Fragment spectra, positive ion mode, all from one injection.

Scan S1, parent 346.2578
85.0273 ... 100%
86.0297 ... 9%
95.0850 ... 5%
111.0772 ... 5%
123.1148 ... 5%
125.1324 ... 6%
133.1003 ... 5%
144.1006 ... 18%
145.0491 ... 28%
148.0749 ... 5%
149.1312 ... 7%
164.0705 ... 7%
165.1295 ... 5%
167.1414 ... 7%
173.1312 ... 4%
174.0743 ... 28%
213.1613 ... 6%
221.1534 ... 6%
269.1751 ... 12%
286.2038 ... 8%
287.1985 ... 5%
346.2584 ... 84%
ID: [M+H]+ of CAR 11:0;O, C18H35NO5 (rule-based lipid annotation). Retention 263 s.
Fragment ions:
346.2584 precursor
213.1613 C16H21+
174.0743 C7H12NO4+
173.1312 C13H17+
167.1414 C11H19O+
149.1312 C11H17+
148.0749 C9H10NO+
145.0491 C6H9O4+
144.1006 C7H14NO2+
133.1003 C10H13+
125.1324 C9H17+
123.1148 C9H15+
95.0850 C7H11+
85.0273 C4H5O2+

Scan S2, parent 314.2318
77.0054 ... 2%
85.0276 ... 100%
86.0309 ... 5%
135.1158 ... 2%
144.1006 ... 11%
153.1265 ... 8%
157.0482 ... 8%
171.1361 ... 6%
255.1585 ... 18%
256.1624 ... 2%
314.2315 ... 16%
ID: Level 3: CAR 10:1 | C17H31NO4 | [M+H]+. Retention 273 s.
Fragment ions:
314.2315 precursor
171.1361 C10H19O2+
157.0482 C7H9O4+
153.1265 C10H17O+
144.1006 C7H14NO2+
85.0276 C4H5O2+

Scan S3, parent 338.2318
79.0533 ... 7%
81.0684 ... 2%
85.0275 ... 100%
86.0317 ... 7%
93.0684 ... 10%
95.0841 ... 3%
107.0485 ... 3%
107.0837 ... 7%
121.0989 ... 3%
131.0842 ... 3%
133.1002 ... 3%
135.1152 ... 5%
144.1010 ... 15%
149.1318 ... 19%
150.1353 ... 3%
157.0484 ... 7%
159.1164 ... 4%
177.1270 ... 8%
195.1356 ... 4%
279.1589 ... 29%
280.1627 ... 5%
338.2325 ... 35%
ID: Level 3: CAR 12:3 | C19H31NO4 | [M+H]+. Retention 269 s.
Fragment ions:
338.2325 precursor
195.1356 C12H19O2+
157.0484 C7H9O4+
149.1318 C11H17+
144.1010 C7H14NO2+
135.1152 C10H15+
107.0837 C8H11+
93.0684 C7H9+
85.0275 C4H5O2+
79.0533 C6H7+

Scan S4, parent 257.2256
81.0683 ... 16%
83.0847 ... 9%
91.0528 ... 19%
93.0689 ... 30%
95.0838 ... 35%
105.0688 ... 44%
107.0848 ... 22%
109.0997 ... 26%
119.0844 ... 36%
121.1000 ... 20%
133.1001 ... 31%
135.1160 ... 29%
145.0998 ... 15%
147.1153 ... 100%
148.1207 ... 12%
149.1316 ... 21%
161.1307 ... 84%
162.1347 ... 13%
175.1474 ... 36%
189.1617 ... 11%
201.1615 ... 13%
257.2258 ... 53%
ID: Ion formula C19H29+; adduct and structure open. Class: Steroids and steroid derivatives. Retention 282 s.
Chance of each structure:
Androstane-3,17-diol, CC12CCC3C(CCC4CC(O)CCC43C)C1CCC2O as [M+H-2H2O]+, p=17%
CC12CCCC1C1CC=C3CC(O)CCC3(C)C1CC2 as [M+H-H2O]+, p=9%
CC12CCCC=C1CCC1C2CCC2(C)C(O)CCC12 as [M+H-H2O]+, p=9%
something else, p=65%
Fragment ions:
257.2258 precursor
201.1615 C15H21+
189.1617 C14H21+
175.1474 C13H19+
161.1307 C12H17+
149.1316 C11H17+
147.1153 C11H15+
145.0998 C11H13+
135.1160 C10H15+
133.1001 C10H13+
121.1000 C9H13+
119.0844 C9H11+
109.0997 C8H13+
107.0848 C8H11+
105.0688 C8H9+
95.0838 C7H11+
93.0689 C7H9+
91.0528 C7H7+
83.0847 C6H11+
81.0683 C6H9+

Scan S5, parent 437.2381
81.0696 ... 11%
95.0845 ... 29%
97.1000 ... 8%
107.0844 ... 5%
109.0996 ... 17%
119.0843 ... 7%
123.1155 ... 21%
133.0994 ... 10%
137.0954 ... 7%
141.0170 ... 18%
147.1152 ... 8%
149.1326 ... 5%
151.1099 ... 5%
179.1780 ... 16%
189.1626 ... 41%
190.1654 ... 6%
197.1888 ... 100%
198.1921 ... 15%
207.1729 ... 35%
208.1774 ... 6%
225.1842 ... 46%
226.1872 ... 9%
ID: Likely formula C20H36O10 ([M+H]+, ion C20H37O10+). Class: Fatty Acyls. Retention 266 s.
Fragment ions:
207.1729 C14H23O+
197.1888 C13H25O+
189.1626 C14H21+
179.1780 C13H23+
151.1099 C10H15O+
147.1152 C11H15+
141.0170 C6H5O4+
137.0954 C9H13O+
133.0994 C10H13+
123.1155 C9H15+
119.0843 C9H11+
109.0996 C8H13+
107.0844 C8H11+
97.1000 C7H13+
95.0845 C7H11+
81.0696 C6H9+

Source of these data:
Source: Homo sapiens
MS platform: maXis
Study design: Human urine from 10 individuals was aliquoted in biological triplicates and stored under five different conditions. The study compares how storage method affects the urine metabolome.
Material: urine
Treatment: storage in freezer for 3 months
Title: Urine Storage Study 5.16.22
